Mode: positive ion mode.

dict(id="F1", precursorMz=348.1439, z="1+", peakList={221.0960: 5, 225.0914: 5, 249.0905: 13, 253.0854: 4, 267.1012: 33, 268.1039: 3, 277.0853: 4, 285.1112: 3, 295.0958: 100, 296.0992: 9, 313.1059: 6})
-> The ion is C18H22NO6+. Confidence 0.99. Retention time: 3.4 min.
Peak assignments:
- 221.0960 C16H13O+ (C2H9NO5 lost)
- 225.0914 C15H13O2+ (C3H9NO4 lost)
- 249.0905 C17H13O2+ (CH9NO4 lost)
- 267.1012 C17H15O3+ (CH7NO3 lost)
- 295.0958 C18H15O4+ (2 H2O + NH3 lost)
- 313.1059 C18H17O5+ (H2O + NH3 lost)

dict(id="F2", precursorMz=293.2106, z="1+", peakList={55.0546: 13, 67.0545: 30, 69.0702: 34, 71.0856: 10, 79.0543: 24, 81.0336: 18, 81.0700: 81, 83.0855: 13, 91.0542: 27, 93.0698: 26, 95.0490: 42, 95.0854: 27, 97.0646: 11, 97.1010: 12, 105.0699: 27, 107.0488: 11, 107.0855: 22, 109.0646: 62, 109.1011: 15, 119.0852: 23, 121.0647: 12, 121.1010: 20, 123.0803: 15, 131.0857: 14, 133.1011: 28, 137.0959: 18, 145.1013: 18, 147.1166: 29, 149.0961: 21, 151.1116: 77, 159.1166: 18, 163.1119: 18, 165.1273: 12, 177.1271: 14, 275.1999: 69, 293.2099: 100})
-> The ion is C18H29O3+. Likely class: Fatty Acyls. Confidence 1.00. Retention time: 3.5 min.
Peak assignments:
- 55.0546 C4H7+
- 67.0545 C5H7+
- 69.0702 C5H9+
- 71.0856 C5H11+
- 79.0543 C6H7+
- 81.0336 C5H5O+
- 81.0700 C6H9+
- 83.0855 C6H11+
- 91.0542 C7H7+
- 93.0698 C7H9+
- 95.0490 C6H7O+ (C12H22O2 lost)
- 95.0854 C7H11+ (C11H18O3 lost)
- 97.0646 C6H9O+ (C12H20O2 lost)
- 97.1010 C7H13+ (C11H16O3 lost)
- 105.0699 C8H9+ (C10H20O3 lost)
- 107.0488 C7H7O+ (C11H22O2 lost)
- 107.0855 C8H11+ (C10H18O3 lost)
- 109.0646 C7H9O+ (C11H20O2 lost)
- 109.1011 C8H13+ (C10H16O3 lost)
- 119.0852 C9H11+ (C9H18O3 lost)
- 121.0647 C8H9O+ (C10H20O2 lost)
- 121.1010 C9H13+ (C9H16O3 lost)
- 123.0803 C8H11O+ (C10H18O2 lost)
- 131.0857 C10H11+ (C8H18O3 lost)
- 133.1011 C10H13+ (C8H16O3 lost)
- 137.0959 C9H13O+ (C9H16O2 lost)
- 145.1013 C11H13+ (C7H16O3 lost)
- 147.1166 C11H15+ (C7H14O3 lost)
- 149.0961 C10H13O+ (C8H16O2 lost)
- 151.1116 C10H15O+ (C8H14O2 lost)
- 159.1166 C12H15+ (C6H14O3 lost)
- 163.1119 C11H15O+ (C7H14O2 lost)
- 165.1273 C11H17O+ (C7H12O2 lost)
- 177.1271 C12H17O+ (C6H12O2 lost)
- 275.1999 C18H27O2+ (H2O lost)
- 293.2099 precursor

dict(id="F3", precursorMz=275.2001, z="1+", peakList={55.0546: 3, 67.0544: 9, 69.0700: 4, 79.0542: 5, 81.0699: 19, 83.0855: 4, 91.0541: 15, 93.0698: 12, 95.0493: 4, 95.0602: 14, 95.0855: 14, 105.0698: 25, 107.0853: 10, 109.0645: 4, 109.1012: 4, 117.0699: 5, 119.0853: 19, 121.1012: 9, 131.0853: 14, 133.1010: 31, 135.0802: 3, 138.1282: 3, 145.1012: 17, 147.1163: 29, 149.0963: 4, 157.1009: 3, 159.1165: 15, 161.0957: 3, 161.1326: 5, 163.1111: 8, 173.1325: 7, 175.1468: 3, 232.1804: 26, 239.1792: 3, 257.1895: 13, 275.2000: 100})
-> The ion is C18H27O2+. Likely class: Fatty Acyls. Confidence 1.00. Retention time: 3.5 min.
Peak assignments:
- 55.0546 C4H7+
- 67.0544 C5H7+
- 69.0700 C5H9+
- 79.0542 C6H7+ (C12H20O2 lost)
- 81.0699 C6H9+ (C12H18O2 lost)
- 83.0855 C6H11+ (C12H16O2 lost)
- 91.0541 C7H7+ (C11H20O2 lost)
- 93.0698 C7H9+ (C11H18O2 lost)
- 95.0493 C6H7O+ (C12H20O lost)
- 95.0855 C7H11+ (C11H16O2 lost)
- 105.0698 C8H9+ (C10H18O2 lost)
- 107.0853 C8H11+ (C10H16O2 lost)
- 109.0645 C7H9O+ (C11H18O lost)
- 109.1012 C8H13+ (C10H14O2 lost)
- 117.0699 C9H9+ (C9H18O2 lost)
- 119.0853 C9H11+ (C9H16O2 lost)
- 121.1012 C9H13+ (C9H14O2 lost)
- 131.0853 C10H11+ (C8H16O2 lost)
- 133.1010 C10H13+ (C8H14O2 lost)
- 135.0802 C9H11O+ (C9H16O lost)
- 145.1012 C11H13+ (C7H14O2 lost)
- 147.1163 C11H15+ (C7H12O2 lost)
- 149.0963 C10H13O+ (C8H14O lost)
- 157.1009 C12H13+ (C6H14O2 lost)
- 159.1165 C12H15+ (C6H12O2 lost)
- 161.0957 C11H13O+ (C7H14O lost)
- 161.1326 C12H17+ (C6H10O2 lost)
- 163.1111 C11H15O+ (C7H12O lost)
- 173.1325 C13H17+ (C5H10O2 lost)
- 239.1792 C18H23+ (2 H2O lost)
- 257.1895 C18H25O+ (H2O lost)
- 275.2000 precursor

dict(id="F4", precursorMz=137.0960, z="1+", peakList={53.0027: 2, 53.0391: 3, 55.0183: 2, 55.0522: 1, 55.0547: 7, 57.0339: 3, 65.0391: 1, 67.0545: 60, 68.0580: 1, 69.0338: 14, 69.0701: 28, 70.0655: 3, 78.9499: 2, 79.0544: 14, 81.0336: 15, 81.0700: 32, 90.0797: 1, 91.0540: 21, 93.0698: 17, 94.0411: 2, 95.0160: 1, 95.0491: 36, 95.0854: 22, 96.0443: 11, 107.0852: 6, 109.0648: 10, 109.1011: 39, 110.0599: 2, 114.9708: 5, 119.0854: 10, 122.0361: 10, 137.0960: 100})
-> The ion is C9H13O+. Confidence 1.00. Retention time: 3.4 min.
Peak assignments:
- 53.0391 C4H5+ (C5H8O lost)
- 55.0547 C4H7+ (C5H6O lost)
- 57.0339 C3H5O+ (C6H8 lost)
- 67.0545 C5H7+ (C4H6O lost)
- 69.0338 C4H5O+ (C5H8 lost)
- 69.0701 C5H9+ (C4H4O lost)
- 79.0544 C6H7+ (C3H6O lost)
- 81.0336 C5H5O+ (C4H8 lost)
- 81.0700 C6H9+ (C3H4O lost)
- 91.0540 C7H7+ (C2H6O lost)
- 93.0698 C7H9+ (C2H4O lost)
- 95.0491 C6H7O+ (C3H6 lost)
- 95.0854 C7H11+ (C2H2O lost)
- 107.0852 C8H11+ (CH2O lost)
- 109.0648 C7H9O+ (C2H4 lost)
- 109.1011 C8H13+ (CO lost)
- 119.0854 C9H11+ (H2O lost)
- 137.0960 precursor

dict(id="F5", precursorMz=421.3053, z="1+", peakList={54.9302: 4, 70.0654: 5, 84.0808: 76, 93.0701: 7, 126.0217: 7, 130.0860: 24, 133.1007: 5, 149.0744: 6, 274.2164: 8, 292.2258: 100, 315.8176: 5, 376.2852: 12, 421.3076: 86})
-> Ion formula probably C24H41N2O4+. Confidence 0.73. Retention time: 3.5 min.
Peak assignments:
- 70.0654 C4H8N+
- 84.0808 C5H10N+
- 93.0701 C7H9+
- 130.0860 C6H12NO2+
- 133.1007 C10H13+
- 274.2164 C18H28NO+ (C6H13NO3 lost)
- 292.2258 C18H30NO2+ (C6H11NO2 lost)
- 376.2852 C23H38NO3+ (CH3NO lost)
- 421.3076 precursor

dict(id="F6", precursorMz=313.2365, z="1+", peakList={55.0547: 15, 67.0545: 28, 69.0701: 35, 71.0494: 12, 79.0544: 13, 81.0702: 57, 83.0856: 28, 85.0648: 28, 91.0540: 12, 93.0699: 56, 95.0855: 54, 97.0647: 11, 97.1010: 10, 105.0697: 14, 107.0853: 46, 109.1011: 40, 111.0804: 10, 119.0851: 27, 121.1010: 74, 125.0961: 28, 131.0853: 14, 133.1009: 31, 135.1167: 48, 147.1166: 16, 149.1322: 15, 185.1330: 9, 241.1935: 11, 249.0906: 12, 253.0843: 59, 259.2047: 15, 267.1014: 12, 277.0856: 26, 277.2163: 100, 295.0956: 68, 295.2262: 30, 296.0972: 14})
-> The ion is C18H33O4+. Confidence 1.00. Retention time: 3.5 min.
Peak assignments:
- 55.0547 C4H7+
- 67.0545 C5H7+
- 69.0701 C5H9+
- 71.0494 C4H7O+
- 79.0544 C6H7+
- 81.0702 C6H9+
- 83.0856 C6H11+
- 85.0648 C5H9O+
- 91.0540 C7H7+
- 93.0699 C7H9+
- 95.0855 C7H11+
- 97.0647 C6H9O+
- 97.1010 C7H13+
- 105.0697 C8H9+
- 107.0853 C8H11+
- 109.1011 C8H13+
- 111.0804 C7H11O+
- 119.0851 C9H11+ (C9H22O4 lost)
- 121.1010 C9H13+ (C9H20O4 lost)
- 125.0961 C8H13O+ (C10H20O3 lost)
- 131.0853 C10H11+ (C8H22O4 lost)
- 133.1009 C10H13+ (C8H20O4 lost)
- 135.1167 C10H15+ (C8H18O4 lost)
- 147.1166 C11H15+ (C7H18O4 lost)
- 149.1322 C11H17+ (C7H16O4 lost)
- 259.2047 C18H27O+ (3 H2O lost)
- 277.2163 C18H29O2+ (2 H2O lost)
- 295.2262 C18H31O3+ (H2O lost)

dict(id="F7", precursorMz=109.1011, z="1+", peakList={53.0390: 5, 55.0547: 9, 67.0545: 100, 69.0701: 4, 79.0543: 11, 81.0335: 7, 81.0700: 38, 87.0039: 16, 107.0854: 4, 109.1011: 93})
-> The ion is C8H13+. Confidence 1.00. Retention time: 3.5 min.
Peak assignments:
- 53.0390 C4H5+ (C4H8 lost)
- 55.0547 C4H7+ (C4H6 lost)
- 67.0545 C5H7+ (C3H6 lost)
- 79.0543 C6H7+ (C2H6 lost)
- 81.0700 C6H9+ (C2H4 lost)
- 109.1011 precursor

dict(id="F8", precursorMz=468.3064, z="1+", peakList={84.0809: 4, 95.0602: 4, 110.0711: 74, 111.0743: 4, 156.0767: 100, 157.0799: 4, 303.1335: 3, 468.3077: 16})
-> C24H42N3O6+; most likely C24H41N3O6 as [M+H]+. No structure assigned. Likely class: Carboxylic acids and derivatives. Confidence 0.96. Retention time: 3.4 min.
Peak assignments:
- 84.0809 C5H10N+
- 110.0711 C5H8N3+
- 156.0767 C6H10N3O2+
- 468.3077 precursor

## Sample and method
Source: Mus musculus
Acquired on: Q Exactive
Sample: extract: methanol-water (1:1); method: C18 reverse phase, positive mode, Q Exactive; strain: C57BL/6N; latitude and longitude as deposited: 42.06 N, 87.67 W; sleep: ad libitum; material: stool; time: surgery; treatment: MV
Data set: ONR Primary - Stool
Keywords: sleep, GNPS, ONR, Stool, Metabolomics
Repository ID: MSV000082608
